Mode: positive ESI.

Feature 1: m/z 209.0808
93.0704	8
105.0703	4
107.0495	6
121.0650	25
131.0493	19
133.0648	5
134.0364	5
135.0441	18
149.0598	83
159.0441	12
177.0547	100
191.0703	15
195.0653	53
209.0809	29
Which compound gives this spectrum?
Composition C11H13O4+; not identified further. It comes off at 0.0 min.
Peaks: 209.0809 C11H13O4+ precursor; 195.0653 C10H11O4+; 191.0703 C11H11O3+; 177.0547 C10H9O3+; 159.0441 C10H7O2+; 149.0598 C9H9O2+; 135.0441 C8H7O2+; 133.0648 C9H9O+; 131.0493 C9H7O+; 121.0650 C8H9O+; 107.0495 C7H7O+; 105.0703 C8H9+; 93.0704 C7H9+

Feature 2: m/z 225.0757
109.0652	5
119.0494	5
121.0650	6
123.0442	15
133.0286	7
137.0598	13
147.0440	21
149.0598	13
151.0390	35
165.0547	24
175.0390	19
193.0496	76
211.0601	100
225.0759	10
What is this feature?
Composition C11H13O5+; not identified further. It comes off at 0.0 min.
Peaks: 225.0759 C11H13O5+ precursor; 211.0601 C10H11O5+; 193.0496 C10H9O4+; 175.0390 C10H7O3+; 165.0547 C9H9O3+; 151.0390 C8H7O3+; 149.0598 C9H9O2+; 147.0440 C9H7O2+; 137.0598 C8H9O2+; 133.0286 C8H5O2+; 123.0442 C7H7O2+; 121.0650 C8H9O+; 119.0494 C8H7O+; 109.0652 C7H9O+

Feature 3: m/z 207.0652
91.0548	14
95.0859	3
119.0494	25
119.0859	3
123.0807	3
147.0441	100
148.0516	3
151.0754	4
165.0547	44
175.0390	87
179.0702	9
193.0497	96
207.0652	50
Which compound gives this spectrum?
Composition C11H11O4+; not identified further. It comes off at 0.1 min.
Peaks: 207.0652 C11H11O4+ precursor; 193.0497 C10H9O4+; 179.0702 C10H11O3+; 175.0390 C10H7O3+; 165.0547 C9H9O3+; 151.0754 C9H11O2+; 147.0441 C9H7O2+; 119.0494 C8H7O+; 91.0548 C7H7+

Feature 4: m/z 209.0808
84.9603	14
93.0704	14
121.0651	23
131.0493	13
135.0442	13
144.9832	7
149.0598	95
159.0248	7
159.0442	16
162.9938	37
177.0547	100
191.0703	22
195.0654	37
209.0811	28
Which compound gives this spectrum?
Composition C11H13O4+; not identified further. It comes off at 0.5 min.
Peaks: 209.0811 C11H13O4+ precursor; 195.0654 C10H11O4+; 191.0703 C11H11O3+; 177.0547 C10H9O3+; 159.0442 C10H7O2+; 149.0598 C9H9O2+; 135.0442 C8H7O2+; 131.0493 C9H7O+; 121.0651 C8H9O+; 93.0704 C7H9+

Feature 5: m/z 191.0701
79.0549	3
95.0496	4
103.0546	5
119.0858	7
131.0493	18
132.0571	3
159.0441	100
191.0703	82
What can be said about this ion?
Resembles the [M+H-H2O]+ spectrum of Sinapyl alcohol (COc1cc(C=CCO)cc(OC)c1O, m/z 193.0859); the precursor differs by -H2. Ion formula C11H11O3+. Treat the relationship as a lead only. May be an in-source fragment of scan 4. It comes off at 0.6 min.
Peaks: 191.0703 C11H11O3+ precursor; 159.0441 C10H7O2+; 131.0493 C9H7O+; 119.0858 C9H11+; 103.0546 C8H7+; 95.0496 C6H7O+; 79.0549 C6H7+

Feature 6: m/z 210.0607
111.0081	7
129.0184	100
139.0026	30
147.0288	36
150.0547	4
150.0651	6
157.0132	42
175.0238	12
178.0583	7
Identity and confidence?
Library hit: Citric acid; C6H8O7; [M+NH4]+; O=C(O)CC(O)(CC(=O)O)C(=O)O. Regioisomers cannot be ruled out by MS2. Belongs to Carboxylic acids and derivatives. It comes off at 0.9 min.
Peaks: 175.0238 C6H7O6+; 157.0132 C6H5O5+; 147.0288 C5H7O5+; 129.0184 C5H5O4+; 111.0081 C5H3O3+

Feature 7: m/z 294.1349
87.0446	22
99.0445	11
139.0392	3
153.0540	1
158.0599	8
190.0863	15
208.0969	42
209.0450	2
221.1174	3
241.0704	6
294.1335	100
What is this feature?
Composition C15H20NO5+; not identified further. It comes off at 1.2 min.
Peaks: 294.1335 C15H20NO5+ precursor; 221.1174 C13H17O3+; 209.0450 C10H9O5+; 208.0969 C11H14NO3+; 190.0863 C11H12NO2+; 158.0599 C10H8NO+; 139.0392 C7H7O3+; 99.0445 C5H7O2+; 87.0446 C4H7O2+

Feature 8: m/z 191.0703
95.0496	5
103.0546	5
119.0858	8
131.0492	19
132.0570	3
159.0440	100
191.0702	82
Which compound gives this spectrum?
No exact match. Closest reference: Sinapyl alcohol, COc1cc(C=CCO)cc(OC)c1O ([M+H-H2O]+ 193.0859), shifted by -2.0157 (-H2). That gives C11H11O3+. The scaffold is a hypothesis. It comes off at 1.5 min.
Peaks: 191.0702 C11H11O3+ precursor; 159.0440 C10H7O2+; 131.0492 C9H7O+; 119.0858 C9H11+; 103.0546 C8H7+; 95.0496 C6H7O+

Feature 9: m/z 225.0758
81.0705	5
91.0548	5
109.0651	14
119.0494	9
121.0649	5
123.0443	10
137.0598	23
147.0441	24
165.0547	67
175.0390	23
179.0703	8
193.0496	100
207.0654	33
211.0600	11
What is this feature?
Ion C11H13O5+, likely [M+H]+ of C11H12O5; structure open. It comes off at 1.7 min.
Peaks: 211.0600 C10H11O5+; 207.0654 C11H11O4+; 193.0496 C10H9O4+; 179.0703 C10H11O3+; 175.0390 C10H7O3+; 165.0547 C9H9O3+; 147.0441 C9H7O2+; 137.0598 C8H9O2+; 123.0443 C7H7O2+; 121.0649 C8H9O+; 119.0494 C8H7O+; 109.0651 C7H9O+; 91.0548 C7H7+; 81.0705 C6H9+
Candidates for C11H12O5 [M+H]+, with the chance of each: COC1OC(=O)c2c(O)c(C)c(O)c(C)c21 (in silico) (0.07); COC(=O)C1=COC2OCC34OC3CC1C24 (0.06); COC(=O)c1c(C)cc(=O)c(O)c(O)c1C (0.04); none of these (0.83)

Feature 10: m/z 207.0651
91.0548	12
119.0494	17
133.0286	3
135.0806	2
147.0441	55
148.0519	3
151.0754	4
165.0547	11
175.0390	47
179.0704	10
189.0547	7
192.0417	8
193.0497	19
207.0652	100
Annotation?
Composition C11H11O4+; not identified further. It comes off at 2.7 min.
Peaks: 207.0652 C11H11O4+ precursor; 193.0497 C10H9O4+; 192.0417 C10H8O4+•; 189.0547 C11H9O3+; 179.0704 C10H11O3+; 175.0390 C10H7O3+; 165.0547 C9H9O3+; 151.0754 C9H11O2+; 147.0441 C9H7O2+; 135.0806 C9H11O+; 133.0286 C8H5O2+; 119.0494 C8H7O+; 91.0548 C7H7+

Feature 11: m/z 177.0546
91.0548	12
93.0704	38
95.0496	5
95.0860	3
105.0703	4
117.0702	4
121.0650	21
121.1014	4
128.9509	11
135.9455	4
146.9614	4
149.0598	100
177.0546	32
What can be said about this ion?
Composition C10H9O3+; not identified further. Class: Benzofurans. It comes off at 3.1 min.
Peaks: 177.0546 C10H9O3+ precursor; 149.0598 C9H9O2+; 121.0650 C8H9O+; 105.0703 C8H9+; 95.0496 C6H7O+; 93.0704 C7H9+; 91.0548 C7H7+

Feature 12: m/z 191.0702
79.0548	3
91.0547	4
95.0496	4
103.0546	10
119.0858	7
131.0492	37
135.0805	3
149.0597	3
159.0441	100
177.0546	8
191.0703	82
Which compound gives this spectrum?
Composition C11H11O3+; not identified further. It comes off at 3.8 min.
Peaks: 191.0703 C11H11O3+ precursor; 177.0546 C10H9O3+; 159.0441 C10H7O2+; 131.0492 C9H7O+; 119.0858 C9H11+; 103.0546 C8H7+; 95.0496 C6H7O+

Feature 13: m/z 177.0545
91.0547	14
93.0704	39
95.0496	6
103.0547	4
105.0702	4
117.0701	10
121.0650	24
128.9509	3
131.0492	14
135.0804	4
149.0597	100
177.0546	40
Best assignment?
Composition C10H9O3+; not identified further. Class: Benzofurans. It comes off at 3.8 min.
Peaks: 177.0546 C10H9O3+ precursor; 149.0597 C9H9O2+; 131.0492 C9H7O+; 121.0650 C8H9O+; 105.0702 C8H9+; 103.0547 C8H7+; 95.0496 C6H7O+; 93.0704 C7H9+; 91.0547 C7H7+

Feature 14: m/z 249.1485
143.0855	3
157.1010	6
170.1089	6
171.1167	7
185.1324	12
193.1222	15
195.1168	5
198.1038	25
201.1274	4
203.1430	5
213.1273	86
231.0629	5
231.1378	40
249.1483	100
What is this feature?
Ion C15H21O3+, likely [M+H]+ of C15H20O3; structure open. Class: Indanes. It comes off at 3.8 min.
Peaks: 249.1483 C15H21O3+ precursor; 231.1378 C15H19O2+; 213.1273 C15H17O+; 203.1430 C14H19O+; 201.1274 C14H17O+; 198.1038 C14H14O+•; 195.1168 C15H15+; 193.1222 C12H17O2+; 185.1324 C14H17+; 171.1167 C13H15+; 157.1010 C12H13+
Candidates for C15H20O3 [M+H]+, with the chance of each: CC1=C2C(=CC(C)(C)C2O)C(=O)C(C)(O)C12CC2 (0.30); Pterosin A, Cc1cc2c(c(C)c1CCO)C(=O)C(C)(CO)C2 (0.16); Cc1cc2c(c(C)c1CCO)C(=O)C(C)(C)C2O (0.14); Gloeophyllol C, C=C1c2c(O)c(C)c(CCO)c(C)c2CC1(C)O (0.08); Strossmayerin, Cc1c2c(c(O)c3c1CC(C)(CO)C3)COCC2 (0.07); none of these (0.25)

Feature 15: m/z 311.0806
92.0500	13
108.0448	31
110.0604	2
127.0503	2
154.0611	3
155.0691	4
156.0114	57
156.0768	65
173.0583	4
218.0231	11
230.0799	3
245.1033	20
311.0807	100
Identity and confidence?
Sulfadimethoxine, C12H14N4O4S, [M+H]+, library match (level 2). SMILES c1(OC)nc(NS(=O)(=O)c2ccc(N)cc2)cc(OC)n1. Compound class: Benzenoids > Benzene and substituted derivatives. It comes off at 4.1 min.
Peaks: 311.0807 C12H15N4O4S+ precursor; 245.1033 C12H13N4O2+; 218.0231 C6H8N3O4S+ (piece *S(=O)(=O)Nc1cc(OC)nc(OC)n1); 156.0768 C6H10N3O2+ (piece *Nc1cc(OC)nc(OC)n1); 156.0114 C6H6NO2S+ (piece *S(=O)(=O)c1ccc(N)cc1); 154.0611 C6H8N3O2+ (piece *Nc1cc(OC)nc(OC)n1); 127.0503 C5H7N2O2+; 110.0604 C6H8NO+; 108.0448 C6H6NO+; 92.0500 C6H6N+ (piece *c1ccc(N)cc1)

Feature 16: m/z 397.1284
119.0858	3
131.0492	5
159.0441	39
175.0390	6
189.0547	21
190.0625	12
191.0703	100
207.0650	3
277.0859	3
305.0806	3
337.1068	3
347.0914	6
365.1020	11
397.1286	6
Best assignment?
Composition C22H21O7+; not identified further. It comes off at 4.3 min.
Peaks: 397.1286 C22H21O7+ precursor; 365.1020 C21H17O6+; 347.0914 C21H15O5+; 191.0703 C11H11O3+; 190.0625 C11H10O3+•; 189.0547 C11H9O3+; 175.0390 C10H7O3+; 159.0441 C10H7O2+; 131.0492 C9H7O+

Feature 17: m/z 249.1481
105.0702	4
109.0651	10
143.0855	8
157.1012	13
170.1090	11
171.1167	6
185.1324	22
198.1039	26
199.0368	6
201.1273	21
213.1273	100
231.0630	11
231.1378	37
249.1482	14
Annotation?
Ion C15H21O3+, likely [M+H]+ of C15H20O3; structure open. Class: Indanes. It comes off at 4.3 min.
Peaks: 249.1482 C15H21O3+ precursor; 231.1378 C15H19O2+; 213.1273 C15H17O+; 201.1273 C14H17O+; 198.1039 C14H14O+•; 185.1324 C14H17+; 171.1167 C13H15+; 170.1090 C13H14+•; 157.1012 C12H13+; 143.0855 C11H11+; 109.0651 C7H9O+
Candidates for C15H20O3 [M+H]+, with the chance of each: CC1=C2C(=CC(C)(C)C2O)C(=O)C(C)(O)C12CC2 (0.30); Pterosin A, Cc1cc2c(c(C)c1CCO)C(=O)C(C)(CO)C2 (0.16); Cc1cc2c(c(C)c1CCO)C(=O)C(C)(C)C2O (0.14); Gloeophyllol C, C=C1c2c(O)c(C)c(CCO)c(C)c2CC1(C)O (0.08); Strossmayerin, Cc1c2c(c(O)c3c1CC(C)(CO)C3)COCC2 (0.07); none of these (0.25)

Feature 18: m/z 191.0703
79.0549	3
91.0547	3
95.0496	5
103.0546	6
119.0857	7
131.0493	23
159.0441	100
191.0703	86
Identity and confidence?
Composition C11H11O3+; not identified further. It comes off at 4.4 min.
Peaks: 191.0703 C11H11O3+ precursor; 159.0441 C10H7O2+; 131.0493 C9H7O+; 119.0857 C9H11+; 103.0546 C8H7+; 95.0496 C6H7O+

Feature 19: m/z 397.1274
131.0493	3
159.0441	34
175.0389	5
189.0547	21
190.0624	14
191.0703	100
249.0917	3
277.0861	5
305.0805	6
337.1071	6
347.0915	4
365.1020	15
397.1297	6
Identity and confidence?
Composition C22H21O7+; not identified further. It comes off at 4.7 min.
Peaks: 397.1297 C22H21O7+ precursor; 365.1020 C21H17O6+; 347.0915 C21H15O5+; 337.1071 C20H17O5+; 305.0805 C19H13O4+; 277.0861 C18H13O3+; 191.0703 C11H11O3+; 190.0624 C11H10O3+•; 189.0547 C11H9O3+; 175.0389 C10H7O3+; 159.0441 C10H7O2+

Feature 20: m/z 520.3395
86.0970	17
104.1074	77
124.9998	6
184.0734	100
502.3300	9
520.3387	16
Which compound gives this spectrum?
Fragments are those of a lysophosphatidylcholine. Mass fits LPC 18:2, C26H50NO7P, as [M+H]+. The chain is known only by its carbons and double bonds. It comes off at 5.6 min.
Peaks: 520.3387 C26H51NO7P+ precursor; 502.3300 C26H49NO6P+; 184.0734 C5H15NO4P+; 124.9998 C2H6O4P+; 104.1074 C5H14NO+; 86.0970 C5H12N+

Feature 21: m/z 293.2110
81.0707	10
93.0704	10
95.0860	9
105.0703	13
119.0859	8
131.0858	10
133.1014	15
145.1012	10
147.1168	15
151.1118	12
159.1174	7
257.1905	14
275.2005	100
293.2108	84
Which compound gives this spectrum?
Composition C18H29O3+; not identified further. It comes off at 5.6 min.
Peaks: 293.2108 C18H29O3+ precursor; 275.2005 C18H27O2+; 257.1905 C18H25O+; 159.1174 C12H15+; 151.1118 C10H15O+; 147.1168 C11H15+; 145.1012 C11H13+; 133.1014 C10H13+; 131.0858 C10H11+; 119.0859 C9H11+; 105.0703 C8H9+; 95.0860 C7H11+; 93.0704 C7H9+; 81.0707 C6H9+

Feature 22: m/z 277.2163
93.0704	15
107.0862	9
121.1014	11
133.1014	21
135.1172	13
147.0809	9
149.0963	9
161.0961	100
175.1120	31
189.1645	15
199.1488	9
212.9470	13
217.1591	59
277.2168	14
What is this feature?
Composition C18H29O2+; not identified further. Class: Prenol lipids. It comes off at 5.8 min.
Peaks: 277.2168 C18H29O2+ precursor; 217.1591 C15H21O+; 199.1488 C15H19+; 189.1645 C14H21+; 175.1120 C12H15O+; 161.0961 C11H13O+; 149.0963 C10H13O+; 147.0809 C10H11O+; 135.1172 C10H15+; 133.1014 C10H13+; 121.1014 C9H13+; 107.0862 C8H11+; 93.0704 C7H9+

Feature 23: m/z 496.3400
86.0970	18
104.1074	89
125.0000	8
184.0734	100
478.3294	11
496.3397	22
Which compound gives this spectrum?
lysophosphatidylcholine; LPC 16:0; C24H50NO7P; [M+H]+. It comes off at 5.8 min.
Peaks: 496.3397 C24H51NO7P+ precursor; 478.3294 C24H49NO6P+; 184.0734 C5H15NO4P+; 125.0000 C2H6O4P+; 104.1074 C5H14NO+; 86.0970 C5H12N+

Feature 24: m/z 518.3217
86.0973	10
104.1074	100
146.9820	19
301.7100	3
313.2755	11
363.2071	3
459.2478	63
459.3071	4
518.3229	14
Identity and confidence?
C24H50NO7P, seen as [M+Na]+: LPC 16:0. The spectrum gives chain length, not branching or attachment site. Compound class: lysophosphatidylcholine. It comes off at 5.8 min.
Peaks: 518.3229 C24H50NNaO7P+ precursor; 459.2478 C21H41NaO7P+; 313.2755 C19H37O3+; 146.9820 C2H5NaO4P+; 104.1074 C5H14NO+; 86.0973 C5H12N+

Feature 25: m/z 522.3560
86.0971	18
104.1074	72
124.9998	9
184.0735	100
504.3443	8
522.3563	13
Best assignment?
Lipid: LPC 18:1 (C26H52NO7P, [M+H]+). The chain is known only by its carbons and double bonds. It comes off at 6.0 min.
Peaks: 522.3563 C26H53NO7P+ precursor; 504.3443 C26H51NO6P+; 184.0735 C5H15NO4P+; 124.9998 C2H6O4P+; 104.1074 C5H14NO+; 86.0971 C5H12N+

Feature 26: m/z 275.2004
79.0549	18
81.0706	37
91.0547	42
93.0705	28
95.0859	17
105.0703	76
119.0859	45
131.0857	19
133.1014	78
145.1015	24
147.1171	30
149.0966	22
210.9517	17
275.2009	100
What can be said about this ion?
Composition C18H27O2+; not identified further. Class: Fatty Acyls. It comes off at 6.0 min.
Peaks: 275.2009 C18H27O2+ precursor; 149.0966 C10H13O+; 147.1171 C11H15+; 145.1015 C11H13+; 133.1014 C10H13+; 131.0857 C10H11+; 119.0859 C9H11+; 105.0703 C8H9+; 95.0859 C7H11+; 93.0705 C7H9+; 91.0547 C7H7+; 81.0706 C6H9+; 79.0549 C6H7+

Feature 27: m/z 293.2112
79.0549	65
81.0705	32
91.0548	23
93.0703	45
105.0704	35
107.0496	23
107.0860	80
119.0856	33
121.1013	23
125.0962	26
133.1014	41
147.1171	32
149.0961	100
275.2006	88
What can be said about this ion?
Composition C18H29O3+; not identified further. Class: Fatty Acyls. It comes off at 6.1 min.
Peaks: 275.2006 C18H27O2+; 149.0961 C10H13O+; 147.1171 C11H15+; 133.1014 C10H13+; 125.0962 C8H13O+; 121.1013 C9H13+; 119.0856 C9H11+; 107.0860 C8H11+; 107.0496 C7H7O+; 105.0704 C8H9+; 93.0703 C7H9+; 91.0548 C7H7+; 81.0705 C6H9+; 79.0549 C6H7+

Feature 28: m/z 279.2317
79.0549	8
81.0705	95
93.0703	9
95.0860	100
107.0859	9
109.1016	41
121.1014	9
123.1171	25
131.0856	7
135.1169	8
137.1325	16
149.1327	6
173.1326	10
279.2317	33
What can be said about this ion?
[M+H]+ of FA 18:3, C18H30O2; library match, given at the level the spectrum supports. (fatty acid). It comes off at 6.2 min.
Peaks: 279.2317 C18H31O2+ precursor; 149.1327 C11H17+; 137.1325 C10H17+; 135.1169 C10H15+; 131.0856 C10H11+; 123.1171 C9H15+; 121.1014 C9H13+; 109.1016 C8H13+; 107.0859 C8H11+; 95.0860 C7H11+; 93.0703 C7H9+; 81.0705 C6H9+; 79.0549 C6H7+

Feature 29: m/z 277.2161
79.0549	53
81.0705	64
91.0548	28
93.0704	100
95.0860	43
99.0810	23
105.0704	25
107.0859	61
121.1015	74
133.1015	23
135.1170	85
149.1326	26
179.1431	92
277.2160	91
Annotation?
Composition C18H29O2+; not identified further. It comes off at 6.4 min.
Peaks: 277.2160 C18H29O2+ precursor; 179.1431 C12H19O+; 149.1326 C11H17+; 135.1170 C10H15+; 133.1015 C10H13+; 121.1015 C9H13+; 107.0859 C8H11+; 105.0704 C8H9+; 99.0810 C6H11O+; 95.0860 C7H11+; 93.0704 C7H9+; 91.0548 C7H7+; 81.0705 C6H9+; 79.0549 C6H7+

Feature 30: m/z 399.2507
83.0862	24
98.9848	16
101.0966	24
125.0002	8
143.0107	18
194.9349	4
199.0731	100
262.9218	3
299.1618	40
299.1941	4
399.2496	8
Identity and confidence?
Putatively Tri(butoxyethyl)phosphate (C18H39O7P, [M+H]+): CCCCOCCOP(=O)(OCCOCCCC)OCCOCCCC A positional isomer or stereoisomer could give the same spectrum. Compound class: Organic phosphoric acids and derivatives. It comes off at 6.5 min.
Peaks: 399.2496 C18H40O7P+ precursor; 299.1618 C12H28O6P+ (piece *OP(=O)(OCCOCCCC)OCCOCCCC); 199.0731 C6H16O5P+; 143.0107 C2H8O5P+; 125.0002 C2H6O4P+; 101.0966 C6H13O+ (piece *CCOCCCC); 98.9848 H4O4P+; 83.0862 C6H11+

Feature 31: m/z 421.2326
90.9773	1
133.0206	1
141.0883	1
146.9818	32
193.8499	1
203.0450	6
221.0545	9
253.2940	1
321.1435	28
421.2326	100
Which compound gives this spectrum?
Ion C18H39NaO7P+, likely [M+Na]+ of C18H39O7P; structure open. Class: Organic phosphoric acids and derivatives. It comes off at 6.5 min.
Peaks: 421.2326 C18H39NaO7P+ precursor; 321.1435 C12H27NaO6P+; 221.0545 C6H15NaO5P+; 203.0450 C6H13NaO4P+; 146.9818 C2H5NaO4P+; 141.0883 C6H14NaO2+
Candidates for C18H39O7P [M+Na]+, with the chance of each: Tri(butoxyethyl)phosphate, CCCCOCCOP(=O)(OCCOCCCC)OCCOCCCC (0.17); none of these (0.83)

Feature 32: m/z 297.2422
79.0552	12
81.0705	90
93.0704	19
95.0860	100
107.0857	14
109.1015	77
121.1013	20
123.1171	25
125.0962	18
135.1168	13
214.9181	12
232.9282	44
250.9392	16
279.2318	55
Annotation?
Composition C18H33O3+; not identified further. It comes off at 6.8 min.
Peaks: 279.2318 C18H31O2+; 135.1168 C10H15+; 125.0962 C8H13O+; 123.1171 C9H15+; 121.1013 C9H13+; 109.1015 C8H13+; 107.0857 C8H11+; 95.0860 C7H11+; 93.0704 C7H9+; 81.0705 C6H9+; 79.0552 C6H7+

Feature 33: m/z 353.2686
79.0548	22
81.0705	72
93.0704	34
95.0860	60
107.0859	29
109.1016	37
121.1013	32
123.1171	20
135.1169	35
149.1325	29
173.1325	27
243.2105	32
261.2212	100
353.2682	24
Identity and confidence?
[M+H]+ of MG 18:3, C21H36O4. It comes off at 7.0 min.
Peaks: 353.2682 C21H37O4+ precursor; 261.2212 C18H29O+; 243.2105 C18H27+; 173.1325 C13H17+; 149.1325 C11H17+; 135.1169 C10H15+; 123.1171 C9H15+; 121.1013 C9H13+; 109.1016 C8H13+; 107.0859 C8H11+; 95.0860 C7H11+; 93.0704 C7H9+; 81.0705 C6H9+; 79.0548 C6H7+

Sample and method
Organism: Stachytarpheta cayennensis
Instrument: Q Exactive
Run details: method: C18 reverse phase, positive mode, Q Exactive; extract: methanol-water (4:1); latitude and longitude as deposited: 21.63 N, 158.04 W; material: plant
Data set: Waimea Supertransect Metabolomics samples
